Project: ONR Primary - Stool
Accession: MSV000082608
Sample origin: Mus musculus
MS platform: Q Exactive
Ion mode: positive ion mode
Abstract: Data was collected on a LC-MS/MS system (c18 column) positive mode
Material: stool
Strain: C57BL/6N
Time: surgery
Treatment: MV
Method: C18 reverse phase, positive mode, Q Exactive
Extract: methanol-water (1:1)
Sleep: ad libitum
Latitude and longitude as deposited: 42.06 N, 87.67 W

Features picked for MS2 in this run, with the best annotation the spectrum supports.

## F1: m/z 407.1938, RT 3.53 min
86.0966	11	C5H12N+
112.1120	4	C7H14N+
120.0809	2	C8H10N+
122.8708	2
169.1333	5	C9H17N2O+
194.2114	2
200.8306	2
213.1591	25	C11H21N2O2+
214.1635	3
241.1547	3	C12H21N2O3+
256.7285	2
407.1938	100	C22H28N2NaO4+ precursor
Assignment: Ion C22H28N2NaO4+, likely [M+Na]+ of C22H28N2O4; structure open. Another ion of the same compound would help confirm this.

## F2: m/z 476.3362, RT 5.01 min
56.0716	4
57.0361	4
91.9124	5
93.1065	5
119.0854	7	C9H11+
124.0756	12	C7H10NO+
166.1223	12	C10H16NO+
182.0793	5
196.0006	6
286.1870	5
440.3152	59	C28H42NO3+
441.3043	7
458.3268	57	C28H44NO4+
459.3268	6
476.3352	100	C28H46NO5+ precursor
Assignment: Ion formula C28H46NO5+; adduct and structure open.
Ranked candidates for C28H45NO5 [M+H]+: CC1CC(O)C(C(C)C2C3CC4C5CC(=O)C6CC(O)CCC6(C)C5CC4(O3)C2(C)O)N(C)C1, p=0.13 | none of these, p=0.87

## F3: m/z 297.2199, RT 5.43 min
69.0699	2	C5H9+
81.0700	13	C6H9+
91.0542	5	C7H7+
93.0698	4	C7H9+
95.0855	10	C7H11+
105.0700	6	C8H9+
107.0857	5	C8H11+
109.1013	4	C8H13+
117.0698	4	C9H9+
119.0855	12	C9H11+
121.1009	3	C9H13+
131.0854	5	C10H11+
133.1008	25	C10H13+
135.1170	11	C10H15+
143.0851	3	C11H11+
145.1009	13	C11H13+
147.1171	4	C11H15+
149.0963	4	C10H13O+
149.1323	3	C11H17+
151.1120	4	C10H15O+
157.1010	3	C12H13+
159.1170	4	C12H15+
161.1324	5	C12H17+
173.1322	6	C13H17+
183.1167	3	C14H15+
185.1325	4	C14H17+
187.9203	3
197.1322	3	C15H17+
206.9828	3
209.1317	3	C16H17+
223.1493	4
224.1235	5
232.1242	3
245.1416	3
279.2092	29	C21H27+
297.2203	100	C21H29O+ precursor
Assignment: Ion formula probably C21H29O+.
Ranked candidates for C21H28O [M+H]+: C#CC1(O)CCC2C3CC=C4C=CCCC4C3CCC21CC, p=0.11 | none of these, p=0.89

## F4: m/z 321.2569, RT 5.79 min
81.0698	3	C6H9+
91.9109	3
95.0855	4	C7H11+
102.0245	2
105.0696	4	C8H9+
109.1004	3	C8H13+
119.0857	2	C9H11+
121.1011	3	C9H13+
131.0850	2	C10H11+
145.1011	4	C11H13+
157.1010	2	C12H13+
159.1171	11	C12H15+
173.1326	4	C13H17+
225.1642	3	C17H21+
239.1808	2
265.1955	3	C20H25+
279.2093	6	C21H27+
321.2572	100	C24H33+ precursor
Assignment: Ion formula C24H33+; adduct and structure open.

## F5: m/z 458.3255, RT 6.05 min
56.0297	1
70.0653	1	C4H8N+
95.0853	1	C7H11+
109.0650	1	C7H9O+
119.0847	1	C9H11+
123.0805	1	C8H11O+
149.0964	1	C10H13O+
159.1156	1
161.1317	2	C12H17+
175.1118	1	C12H15O+
197.1332	1	C15H17+
199.1489	1	C15H19+
209.0466	1
209.1299	1
396.3263	3	C27H42NO+
422.3064	2	C28H40NO2+
423.2881	1	C28H39O3+
437.4902	1
440.3153	14	C28H42NO3+
441.3032	3
458.3257	100	C28H44NO4+ precursor
Assignment: Ion formula C28H44NO4+; adduct and structure open.

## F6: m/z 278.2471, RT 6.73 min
55.0548	7	C4H7+
67.0547	14	C5H7+
69.0704	8	C5H9+
71.0861	11	C5H11+
79.0545	10	C6H7+
80.9482	17
81.0703	31	C6H9+
90.9763	10
93.0702	8	C7H9+
95.0858	46	C7H11+
101.9302	7
107.0856	11	C8H11+
109.1014	15	C8H13+
110.0604	13	C6H8NO+
121.1015	13	C9H13+
135.1171	8	C10H15+
147.1172	10	C11H15+
155.8350	7
158.0560	7
184.9507	7
271.8303	7
278.2465	100	C18H32NO+ precursor
Assignment: Ion formula C18H32NO+; adduct and structure open.
